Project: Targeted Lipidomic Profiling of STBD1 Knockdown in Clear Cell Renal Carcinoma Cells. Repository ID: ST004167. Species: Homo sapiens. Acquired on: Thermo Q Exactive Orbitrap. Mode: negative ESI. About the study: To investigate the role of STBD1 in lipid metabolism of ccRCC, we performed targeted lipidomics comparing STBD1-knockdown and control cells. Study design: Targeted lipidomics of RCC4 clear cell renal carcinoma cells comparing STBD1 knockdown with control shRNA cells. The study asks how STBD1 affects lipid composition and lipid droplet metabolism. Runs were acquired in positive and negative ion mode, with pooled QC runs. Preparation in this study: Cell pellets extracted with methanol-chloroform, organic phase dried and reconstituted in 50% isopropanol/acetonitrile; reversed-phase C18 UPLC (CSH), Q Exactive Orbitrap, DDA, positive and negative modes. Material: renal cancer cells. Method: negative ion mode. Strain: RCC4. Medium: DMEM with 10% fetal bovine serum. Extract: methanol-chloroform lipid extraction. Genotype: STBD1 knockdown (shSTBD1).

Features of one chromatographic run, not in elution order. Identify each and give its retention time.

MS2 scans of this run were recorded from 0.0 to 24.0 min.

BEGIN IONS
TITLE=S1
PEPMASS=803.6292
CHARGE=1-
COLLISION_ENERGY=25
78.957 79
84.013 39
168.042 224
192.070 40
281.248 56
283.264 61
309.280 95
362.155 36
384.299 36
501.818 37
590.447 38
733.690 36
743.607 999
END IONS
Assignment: Lipid: SM 38:1;O2 (C43H87N2O6P, [M+HCOO]-). Only the total of carbons and double bonds is known. RT 633 s.
Fragment ions: 743.607 C42H84N2O6P- (loss of C2H4O2); 309.280 C20H37O2-; 283.264 C18H35O2-; 281.248 C18H33O2-; 168.042 C4H11NO4P-

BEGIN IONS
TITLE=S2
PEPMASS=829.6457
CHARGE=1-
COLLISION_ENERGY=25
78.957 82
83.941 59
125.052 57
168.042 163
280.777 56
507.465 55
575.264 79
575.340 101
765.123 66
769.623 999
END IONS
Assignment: Level 3: SM 40:2;O2 | C45H89N2O6P | [M+HCOO]-. RT 642 s.
Fragment ions: 769.623 C44H86N2O6P- (loss of C2H4O2); 507.465 C28H64N2O3P-; 168.042 C4H11NO4P-

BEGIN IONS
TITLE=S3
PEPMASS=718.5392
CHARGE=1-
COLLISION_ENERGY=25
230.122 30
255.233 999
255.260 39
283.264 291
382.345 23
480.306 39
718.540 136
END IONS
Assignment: Composition C39H77NO8P-; not identified further. Likely class: Glycerophospholipids. RT 646 s.
Fragment ions: 718.540 precursor; 283.264 C18H35O2-; 255.233 C16H31O2-

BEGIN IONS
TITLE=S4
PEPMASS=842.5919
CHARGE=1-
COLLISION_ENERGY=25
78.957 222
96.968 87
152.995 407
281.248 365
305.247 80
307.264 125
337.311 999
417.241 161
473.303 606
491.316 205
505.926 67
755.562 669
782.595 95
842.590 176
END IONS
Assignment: Head-group and chain ions give phosphatidylserine: PS 18:1_22:1, C46H86NO10P, [M-H]-. RT 634 s.
Fragment ions: 842.590 precursor; 491.316 C28H46NO4P-•; 473.303 C25H46O6P-; 417.241 C21H38O6P-; 337.311 C22H41O2-; 307.264 C20H35O2-; 281.248 C18H33O2-

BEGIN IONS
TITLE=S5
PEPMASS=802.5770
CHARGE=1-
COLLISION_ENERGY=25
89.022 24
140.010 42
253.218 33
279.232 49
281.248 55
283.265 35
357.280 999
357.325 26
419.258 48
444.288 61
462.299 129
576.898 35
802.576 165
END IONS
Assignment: Likely formula C47H82NO7P ([M-H]-, ion C47H81NO7P-). Likely class: Glycerophospholipids. RT 614 s.
Fragment ions: 802.576 precursor; 462.299 C23H45NO6P-; 444.288 C23H43NO5P-; 419.258 C28H35O3-; 357.280 C24H37O2-; 281.248 C18H33O2-; 279.232 C18H31O2-

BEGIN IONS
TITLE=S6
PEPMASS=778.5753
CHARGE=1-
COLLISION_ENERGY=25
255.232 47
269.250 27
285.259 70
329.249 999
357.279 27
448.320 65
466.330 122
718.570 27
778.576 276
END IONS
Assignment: Composition C45H81NO7P-; not identified further. RT 638 s.
Fragment ions: 778.576 precursor; 466.330 C23H49NO6P-; 448.320 C23H47NO5P-; 329.249 C22H33O2-; 285.259 C21H33-; 255.232 C16H31O2-

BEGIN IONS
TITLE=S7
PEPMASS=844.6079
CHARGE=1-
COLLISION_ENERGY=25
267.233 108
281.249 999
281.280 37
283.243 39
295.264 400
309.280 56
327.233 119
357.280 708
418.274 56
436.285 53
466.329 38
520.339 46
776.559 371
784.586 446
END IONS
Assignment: Fragments are those of a phosphatidylcholine. Mass fits PC 18:1_19:1, C45H86NO8P, as [M+HCOO]-. Chain lengths come from the fragments; sn-positions and double-bond positions are open. RT 612 s.
Fragment ions: 784.586 C44H83NO8P- (loss of C2H4O2); 776.559 C45H79NO7P- (loss of CH8O3); 520.339 C26H51NO7P-; 436.285 C28H38NO3-; 418.274 C28H36NO2-; 357.280 C24H37O2-; 327.233 C22H31O2-; 309.280 C20H37O2-; 295.264 C19H35O2-; 281.249 C18H33O2-; 267.233 C17H31O2-

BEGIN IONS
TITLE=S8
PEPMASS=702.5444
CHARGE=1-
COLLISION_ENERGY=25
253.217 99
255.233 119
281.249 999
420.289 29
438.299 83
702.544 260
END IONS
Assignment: Composition C39H77NO7P-; not identified further. RT 636 s.
Fragment ions: 702.544 precursor; 438.299 C21H45NO6P-; 281.249 C18H33O2-; 255.233 C16H31O2-; 253.217 C16H29O2-

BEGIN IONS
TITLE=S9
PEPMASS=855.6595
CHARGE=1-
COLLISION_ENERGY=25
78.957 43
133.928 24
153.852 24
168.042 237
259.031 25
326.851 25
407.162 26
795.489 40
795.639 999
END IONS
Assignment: SM 42:3;O2, C47H91N2O6P, [M+HCOO]-; sphingomyelin by its class-specific fragments. RT 638 s.
Fragment ions: 795.639 C46H88N2O6P- (loss of C2H4O2); 168.042 C4H11NO4P-

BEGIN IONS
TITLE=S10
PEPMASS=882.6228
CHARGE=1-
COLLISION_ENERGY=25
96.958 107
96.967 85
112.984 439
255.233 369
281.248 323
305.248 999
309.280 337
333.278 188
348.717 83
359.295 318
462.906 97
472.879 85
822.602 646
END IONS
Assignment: phosphatidylcholine; PC 40:4; C48H88NO8P; [M+HCOO]-. RT 606 s.
Fragment ions: 822.602 C47H85NO8P- (loss of C2H4O2); 359.295 C24H39O2-; 309.280 C20H37O2-; 305.248 C20H33O2-; 281.248 C18H33O2-; 255.233 C16H31O2-

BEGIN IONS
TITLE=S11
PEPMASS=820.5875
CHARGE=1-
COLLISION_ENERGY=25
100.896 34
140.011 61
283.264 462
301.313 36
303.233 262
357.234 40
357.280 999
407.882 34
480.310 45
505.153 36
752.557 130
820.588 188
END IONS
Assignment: phosphatidylethanolamine; PE 18:0_24:5; C47H84NO8P; [M-H]-. RT 643 s.
Fragment ions: 820.588 precursor; 480.310 C23H47NO7P-; 357.280 C24H37O2-; 303.233 C20H31O2-; 283.264 C18H35O2-; 140.011 C2H7NO4P-

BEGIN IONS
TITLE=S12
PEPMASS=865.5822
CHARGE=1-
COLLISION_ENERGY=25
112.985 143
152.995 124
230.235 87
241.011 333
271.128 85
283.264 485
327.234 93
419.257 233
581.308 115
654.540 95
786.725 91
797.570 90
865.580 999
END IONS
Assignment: PI 18:0_18:0, C45H87O13P, [M-H]-; phosphatidylinositol by its class-specific fragments. RT 611 s.
Fragment ions: 865.580 precursor; 581.308 C27H50O11P-; 419.257 C21H40O6P-; 327.234 C22H31O2-; 283.264 C18H35O2-; 241.011 C6H10O8P-; 152.995 C3H6O5P-

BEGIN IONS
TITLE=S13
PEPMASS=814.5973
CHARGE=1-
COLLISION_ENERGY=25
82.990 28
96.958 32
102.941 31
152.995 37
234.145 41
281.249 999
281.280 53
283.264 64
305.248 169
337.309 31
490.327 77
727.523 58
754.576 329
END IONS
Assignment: Likely formula C44H84NO7P ([M+HCOO]-, ion C45H85NO9P-). RT 606 s.
Fragment ions: 754.576 C43H81NO7P- (loss of C2H4O2); 305.248 C20H33O2-; 283.264 C18H35O2-; 281.249 C18H33O2-

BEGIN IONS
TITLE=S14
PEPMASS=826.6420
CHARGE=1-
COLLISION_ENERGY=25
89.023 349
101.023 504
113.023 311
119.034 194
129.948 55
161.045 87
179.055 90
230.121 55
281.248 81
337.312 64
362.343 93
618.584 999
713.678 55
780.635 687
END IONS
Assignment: Composition C47H88NO10-; not identified further. RT 653 s.
Fragment ions: 780.635 C46H86NO8- (loss of CH2O2); 618.584 C40H76NO3-; 362.343 C24H44NO-; 337.312 C22H41O2-; 281.248 C18H33O2-; 179.055 C6H11O6-; 161.045 C6H9O5-

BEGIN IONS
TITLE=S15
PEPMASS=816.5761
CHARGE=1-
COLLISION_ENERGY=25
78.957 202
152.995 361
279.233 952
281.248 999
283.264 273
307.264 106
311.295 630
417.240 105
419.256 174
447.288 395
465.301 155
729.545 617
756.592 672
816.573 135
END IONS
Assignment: Fragments are those of a phosphatidylserine. Mass fits PS 18:1_20:0, C44H84NO10P, as [M-H]-. RT 636 s.
Fragment ions: 816.573 precursor; 729.545 C41H78O8P- (loss of C3H5NO2); 465.301 C26H44NO4P-•; 447.288 C23H44O6P-; 419.256 C21H40O6P-; 417.240 C21H38O6P-; 311.295 C20H39O2-; 307.264 C20H35O2-; 283.264 C18H35O2-; 281.248 C18H33O2-; 279.233 C18H31O2-; 152.995 C3H6O5P-

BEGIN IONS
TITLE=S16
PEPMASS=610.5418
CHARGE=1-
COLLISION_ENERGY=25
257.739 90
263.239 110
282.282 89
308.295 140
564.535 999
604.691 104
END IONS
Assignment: Composition C37H72NO5-; not identified further. Likely class: Sphingolipids. RT 643 s.
Fragment ions: 564.535 C36H70NO3- (loss of CH2O2)

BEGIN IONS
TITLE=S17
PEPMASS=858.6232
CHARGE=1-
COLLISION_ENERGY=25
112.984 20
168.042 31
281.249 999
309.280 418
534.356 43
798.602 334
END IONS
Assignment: Level 3: PC 18:1_20:1 | C46H88NO8P | [M+HCOO]-. RT 641 s.
Fragment ions: 798.602 C45H85NO8P- (loss of C2H4O2); 534.356 C27H53NO7P-; 309.280 C20H37O2-; 281.249 C18H33O2-

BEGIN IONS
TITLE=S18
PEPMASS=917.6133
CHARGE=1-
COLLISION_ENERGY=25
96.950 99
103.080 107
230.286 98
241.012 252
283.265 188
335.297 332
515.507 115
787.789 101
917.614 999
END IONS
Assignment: Lipid: PI 18:0_22:2 (C49H91O13P, [M-H]-). RT 630 s.
Fragment ions: 917.614 precursor; 241.012 C6H10O8P-

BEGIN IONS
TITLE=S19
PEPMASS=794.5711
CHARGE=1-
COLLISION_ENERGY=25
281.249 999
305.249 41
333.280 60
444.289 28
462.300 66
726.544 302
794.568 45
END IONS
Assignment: Likely formula C45H82NO8P ([M-H]-, ion C45H81NO8P-). Likely class: Glycerophospholipids. RT 626 s.
Fragment ions: 794.568 precursor; 726.544 C41H77NO7P- (loss of C4H4O); 462.300 C23H45NO6P-; 333.280 C22H37O2-; 305.249 C20H33O2-; 281.249 C18H33O2-

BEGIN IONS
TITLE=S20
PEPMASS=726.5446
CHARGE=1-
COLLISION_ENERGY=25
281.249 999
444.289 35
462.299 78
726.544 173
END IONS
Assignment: [M-H]- of PE O-36:3, C41H78NO7P. RT 626 s.
Fragment ions: 726.544 precursor; 462.299 C23H45NO6P-; 281.249 C18H33O2-

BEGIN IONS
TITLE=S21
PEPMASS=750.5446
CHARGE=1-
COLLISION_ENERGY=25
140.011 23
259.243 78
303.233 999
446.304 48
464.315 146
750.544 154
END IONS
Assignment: Composition C43H77NO7P-; not identified further. RT 628 s.
Fragment ions: 750.544 precursor; 464.315 C23H47NO6P-; 446.304 C23H45NO5P-; 303.233 C20H31O2-; 259.243 C19H31-

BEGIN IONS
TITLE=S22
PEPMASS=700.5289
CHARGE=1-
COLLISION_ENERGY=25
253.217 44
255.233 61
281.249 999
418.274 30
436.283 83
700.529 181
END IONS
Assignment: Composition C39H75NO7P-; not identified further. RT 623 s.
Fragment ions: 700.529 precursor; 436.283 C21H43NO6P-; 281.249 C18H33O2-; 255.233 C16H31O2-; 253.217 C16H29O2-

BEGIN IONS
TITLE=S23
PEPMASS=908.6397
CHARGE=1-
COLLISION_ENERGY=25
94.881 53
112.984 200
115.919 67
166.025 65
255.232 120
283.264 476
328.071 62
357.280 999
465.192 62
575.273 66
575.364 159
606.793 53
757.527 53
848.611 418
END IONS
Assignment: Likely formula C50H90NO8P ([M+HCOO]-, ion C51H91NO10P-). RT 629 s.
Fragment ions: 465.192 C27H29O7-; 357.280 C24H37O2-; 283.264 C18H35O2-; 255.232 C16H31O2-

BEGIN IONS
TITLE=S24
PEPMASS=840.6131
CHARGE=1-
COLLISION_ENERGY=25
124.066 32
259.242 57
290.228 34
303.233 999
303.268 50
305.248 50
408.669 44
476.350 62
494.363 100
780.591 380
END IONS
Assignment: Composition C47H87NO9P-; not identified further. Likely class: Glycerophospholipids. RT 616 s.
Fragment ions: 780.591 C45H83NO7P- (loss of C2H4O2); 494.363 C25H53NO6P-; 476.350 C25H51NO5P-; 305.248 C20H33O2-; 303.233 C20H31O2-; 259.242 C19H31-

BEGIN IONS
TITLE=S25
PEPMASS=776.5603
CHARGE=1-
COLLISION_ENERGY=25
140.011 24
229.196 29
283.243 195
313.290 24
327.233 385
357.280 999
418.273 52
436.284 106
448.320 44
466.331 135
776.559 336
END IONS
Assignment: Likely formula C45H80NO7P ([M-H]-, ion C45H79NO7P-). RT 614 s.
Fragment ions: 776.559 precursor; 466.331 C23H49NO6P-; 448.320 C23H47NO5P-; 436.284 C21H43NO6P-; 418.273 C21H41NO5P-; 357.280 C24H37O2-; 327.233 C22H31O2-; 283.243 C21H31-

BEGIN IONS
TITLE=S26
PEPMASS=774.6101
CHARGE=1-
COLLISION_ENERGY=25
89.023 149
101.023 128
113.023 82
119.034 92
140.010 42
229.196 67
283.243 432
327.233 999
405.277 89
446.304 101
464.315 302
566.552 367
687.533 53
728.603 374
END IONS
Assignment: Composition C43H84NO10-; not identified further. RT 609 s.
Fragment ions: 728.603 C42H82NO8- (loss of CH2O2); 566.552 C36H72NO3-; 327.233 C22H31O2-; 283.243 C21H31-; 229.196 C17H25-

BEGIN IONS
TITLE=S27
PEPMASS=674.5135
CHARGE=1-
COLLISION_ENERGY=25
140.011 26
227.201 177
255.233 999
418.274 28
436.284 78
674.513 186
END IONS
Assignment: Likely formula C37H74NO7P ([M-H]-, ion C37H73NO7P-). RT 616 s.
Fragment ions: 674.513 precursor; 436.284 C21H43NO6P-; 255.233 C16H31O2-; 227.201 C14H27O2-

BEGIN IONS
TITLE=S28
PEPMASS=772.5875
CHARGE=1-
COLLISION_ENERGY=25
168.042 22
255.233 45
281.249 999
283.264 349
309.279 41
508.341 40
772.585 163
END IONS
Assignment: Composition C43H83NO8P-; not identified further. RT 639 s.
Fragment ions: 772.585 precursor; 508.341 C25H51NO7P-; 309.279 C20H37O2-; 283.264 C18H35O2-; 281.249 C18H33O2-; 255.233 C16H31O2-

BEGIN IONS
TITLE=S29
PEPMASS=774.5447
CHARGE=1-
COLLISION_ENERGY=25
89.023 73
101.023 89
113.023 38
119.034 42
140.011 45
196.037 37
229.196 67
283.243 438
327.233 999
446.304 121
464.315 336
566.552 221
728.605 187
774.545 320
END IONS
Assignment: Composition C45H77NO7P-; not identified further. RT 607 s.
Fragment ions: 774.545 precursor; 566.552 C36H72NO3-; 464.315 C23H47NO6P-; 446.304 C23H45NO5P-; 327.233 C22H31O2-; 283.243 C21H31-; 229.196 C17H25-; 140.011 C2H7NO4P-

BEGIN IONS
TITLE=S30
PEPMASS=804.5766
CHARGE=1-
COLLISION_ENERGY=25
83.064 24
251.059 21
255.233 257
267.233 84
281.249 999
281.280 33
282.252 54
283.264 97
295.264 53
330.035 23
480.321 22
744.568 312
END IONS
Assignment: [M+HCOO]- of PC 34:1, C42H82NO8P. RT 653 s.
Fragment ions: 295.264 C19H35O2-; 283.264 C18H35O2-; 281.249 C18H33O2-; 267.233 C17H31O2-; 255.233 C16H31O2-
